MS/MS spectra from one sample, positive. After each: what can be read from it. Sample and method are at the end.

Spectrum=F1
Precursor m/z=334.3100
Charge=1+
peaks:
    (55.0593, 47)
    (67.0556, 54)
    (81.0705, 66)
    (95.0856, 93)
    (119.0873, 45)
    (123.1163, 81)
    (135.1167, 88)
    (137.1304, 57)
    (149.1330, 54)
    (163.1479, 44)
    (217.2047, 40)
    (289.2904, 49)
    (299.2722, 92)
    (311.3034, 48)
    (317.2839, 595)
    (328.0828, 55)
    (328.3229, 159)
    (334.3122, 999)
Ion formula C22H40NO+; adduct and structure open. Confidence 0.99. Retention 3.4 min.
Peak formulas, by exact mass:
81.0705: C6H9+
95.0856: C7H11+
123.1163: C9H15+
135.1167: C10H15+ (loss of C12H25NO)
149.1330: C11H17+ (loss of C11H23NO)
163.1479: C12H19+ (loss of C10H21NO)
289.2904: C21H37+ (loss of CH3NO)
299.2722: C22H35+ (loss of H2O + NH3)
317.2839: C22H37O+ (loss of NH3)
334.3122: C22H40NO+ precursor

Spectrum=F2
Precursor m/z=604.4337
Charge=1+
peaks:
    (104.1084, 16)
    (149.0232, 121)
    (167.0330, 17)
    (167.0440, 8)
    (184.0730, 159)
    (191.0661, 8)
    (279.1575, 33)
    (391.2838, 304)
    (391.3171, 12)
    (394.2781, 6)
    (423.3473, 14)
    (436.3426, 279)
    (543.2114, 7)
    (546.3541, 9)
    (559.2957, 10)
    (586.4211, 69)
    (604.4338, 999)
lysophosphatidylcholine; LPC 24:2; C32H62NO7P; [M+H]+. Retention 3.7 min.
Peak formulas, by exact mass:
149.0232: C8H5O3+
167.0330: C8H7O4+
184.0730: C5H15NO4P+
423.3473: C26H47O4+ (loss of C6H16NO3P)
436.3426: C26H46NO4+ (loss of C6H17O3P)
586.4211: C32H61NO6P+ (loss of H2O)
604.4338: C32H63NO7P+ precursor

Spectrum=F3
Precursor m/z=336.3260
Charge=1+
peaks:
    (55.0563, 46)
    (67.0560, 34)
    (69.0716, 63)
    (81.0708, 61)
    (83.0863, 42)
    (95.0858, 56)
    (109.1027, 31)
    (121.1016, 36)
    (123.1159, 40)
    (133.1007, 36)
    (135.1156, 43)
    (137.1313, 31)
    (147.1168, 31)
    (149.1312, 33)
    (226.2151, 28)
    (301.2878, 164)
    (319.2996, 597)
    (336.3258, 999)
Ion formula C22H42NO+; adduct and structure open. Confidence 0.99. Retention 3.8 min.
Peak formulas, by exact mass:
81.0708: C6H9+
83.0863: C6H11+
95.0858: C7H11+
121.1016: C9H13+
133.1007: C10H13+
147.1168: C11H15+ (loss of C11H27NO)
301.2878: C22H37+ (loss of H2O + NH3)
319.2996: C22H39O+ (loss of NH3)
336.3258: C22H42NO+ precursor

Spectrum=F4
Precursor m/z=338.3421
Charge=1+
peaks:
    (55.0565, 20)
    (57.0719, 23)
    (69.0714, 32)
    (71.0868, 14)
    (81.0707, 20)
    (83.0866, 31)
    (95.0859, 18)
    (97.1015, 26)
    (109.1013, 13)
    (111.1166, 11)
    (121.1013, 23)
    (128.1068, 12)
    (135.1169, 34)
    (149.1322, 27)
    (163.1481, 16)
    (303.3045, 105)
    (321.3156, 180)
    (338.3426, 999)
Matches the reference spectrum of FA 22:1 amide: C22H43NO, ion [M+H]+. Double-bond position and branching are not determined. Compound class: fatty acid amide. Retention 4.5 min.
Peak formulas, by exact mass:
81.0707: C6H9+
83.0866: C6H11+
95.0859: C7H11+
97.1015: C7H13+
109.1013: C8H13+
111.1166: C8H15+
121.1013: C9H13+
128.1068: C7H14NO+
135.1169: C10H15+
149.1322: C11H17+ (loss of C11H27NO)
163.1481: C12H19+ (loss of C10H25NO)
303.3045: C22H39+ (loss of H2O + NH3)
321.3156: C22H41O+ (loss of NH3)
338.3426: C22H44NO+ precursor

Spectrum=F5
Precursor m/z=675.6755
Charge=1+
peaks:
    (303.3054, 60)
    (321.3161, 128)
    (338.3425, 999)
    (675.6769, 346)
Ion formula C44H87N2O2+; adduct and structure open. Class: Fatty Acyls. Confidence 0.98. Retention 4.5 min.
Peak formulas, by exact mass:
303.3054: C22H39+
321.3161: C22H41O+
338.3425: C22H44NO+
675.6769: C44H87N2O2+ precursor

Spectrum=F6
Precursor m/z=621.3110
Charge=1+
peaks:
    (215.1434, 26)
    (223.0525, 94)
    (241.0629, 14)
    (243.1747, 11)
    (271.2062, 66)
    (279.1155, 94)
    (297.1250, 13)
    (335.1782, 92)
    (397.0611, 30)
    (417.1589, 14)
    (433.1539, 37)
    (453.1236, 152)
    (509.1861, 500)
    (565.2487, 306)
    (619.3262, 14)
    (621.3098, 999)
Likely formula C33H50O7P2 ([M+H]+, ion C33H51O7P2+). Class: Benzene and substituted derivatives. Confidence 0.94. Retention 4.7 min.
Candidates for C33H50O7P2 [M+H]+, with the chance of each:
CC(C)(C)c1ccc(OP2OCC3(CO2)COP(=O)(Oc2ccc(C(C)(C)C)cc2C(C)(C)C)OC3)c(C(C)(C)C)c1 (30%)
CC(C)(C)c1ccc(OP2(=O)OCC3(CO2)COP(=O)(c2ccc(C(C)(C)C)cc2C(C)(C)C)OC3)c(C(C)(C)C)c1 (in silico) (4%)
something else (66%)
Peak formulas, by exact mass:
215.1434: C15H19O+
223.0525: C11H12O3P+
271.2062: C19H27O+
397.0611: C17H19O7P2+
433.1539: C19H31O7P2+ (loss of C14H20)
453.1236: C21H27O7P2+ (loss of C12H24)
509.1861: C25H35O7P2+ (loss of C8H16)
565.2487: C29H43O7P2+ (loss of C4H8)
621.3098: C33H51O7P2+ precursor

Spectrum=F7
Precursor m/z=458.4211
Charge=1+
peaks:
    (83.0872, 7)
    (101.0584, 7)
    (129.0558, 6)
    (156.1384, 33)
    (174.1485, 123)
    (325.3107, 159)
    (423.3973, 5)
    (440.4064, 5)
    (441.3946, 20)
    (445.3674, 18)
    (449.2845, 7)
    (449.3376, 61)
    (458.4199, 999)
Ion formula C27H56NO4+; adduct and structure open. Class: Fatty Acyls. Confidence 0.99. Retention 5.1 min.
Peak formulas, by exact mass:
156.1384: C9H18NO+
174.1485: C9H20NO2+
325.3107: C21H41O2+ (loss of C6H15NO2)
441.3946: C27H53O4+ (loss of NH3)
458.4199: C27H56NO4+ precursor

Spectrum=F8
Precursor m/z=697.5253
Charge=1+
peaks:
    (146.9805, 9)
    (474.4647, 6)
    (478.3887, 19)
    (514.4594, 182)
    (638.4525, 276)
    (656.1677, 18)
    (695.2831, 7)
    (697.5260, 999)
Lipid SM 32:1;O2 (C37H75N2O6P, [M+Na]+); chains and positions are not fixed. Confidence 0.95. Retention 5.2 min.
Peak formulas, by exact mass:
638.4525: C34H66NNaO6P+ (loss of C3H9N)
697.5260: C37H75N2NaO6P+ precursor

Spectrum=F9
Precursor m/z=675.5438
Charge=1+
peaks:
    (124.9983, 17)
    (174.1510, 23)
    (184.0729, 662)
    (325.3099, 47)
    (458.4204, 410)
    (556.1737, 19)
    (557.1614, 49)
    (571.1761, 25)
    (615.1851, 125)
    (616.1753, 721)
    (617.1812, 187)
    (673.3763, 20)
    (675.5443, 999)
sphingomyelin; SM 32:1;O2; C37H75N2O6P; [M+H]+. Retention 5.3 min.
Peak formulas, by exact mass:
184.0729: C5H15NO4P+
325.3099: C21H41O2+
675.5443: C37H76N2O6P+ precursor

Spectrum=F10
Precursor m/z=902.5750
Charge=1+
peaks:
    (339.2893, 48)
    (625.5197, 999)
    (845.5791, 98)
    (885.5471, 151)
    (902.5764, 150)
Likely formula C47H81O13P ([M+NH4]+, ion C47H85NO13P+). Class: Glycerophospholipids. Confidence 1.00. Retention 5.3 min.
Peak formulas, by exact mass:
339.2893: C21H39O3+
885.5471: C47H82O13P+ (loss of NH3)
902.5764: C47H85NO13P+ precursor

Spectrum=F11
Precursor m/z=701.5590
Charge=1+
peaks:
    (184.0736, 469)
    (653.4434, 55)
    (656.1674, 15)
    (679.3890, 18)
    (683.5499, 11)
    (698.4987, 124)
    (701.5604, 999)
[M+H]+ of SM 34:2;O2, C39H77N2O6P (rule-based lipid annotation). Retention 5.5 min.
Peak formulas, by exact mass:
184.0736: C5H15NO4P+
701.5604: C39H78N2O6P+ precursor

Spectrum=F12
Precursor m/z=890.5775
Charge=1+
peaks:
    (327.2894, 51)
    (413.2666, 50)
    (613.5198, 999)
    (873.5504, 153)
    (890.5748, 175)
Level 3: PI 37:4 | C46H81O13P | [M+NH4]+. Sum composition; the individual chains are not resolved. Retention 5.5 min.
Peak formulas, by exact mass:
327.2894: C20H39O3+
613.5198: C40H69O4+
873.5504: C46H82O13P+ (loss of NH3)
890.5748: C46H85NO13P+ precursor

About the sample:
Organism or sample type: Mus musculus
Treatment: maternal control diet, no BPA
Material: plasma
Time: 10 months
Study: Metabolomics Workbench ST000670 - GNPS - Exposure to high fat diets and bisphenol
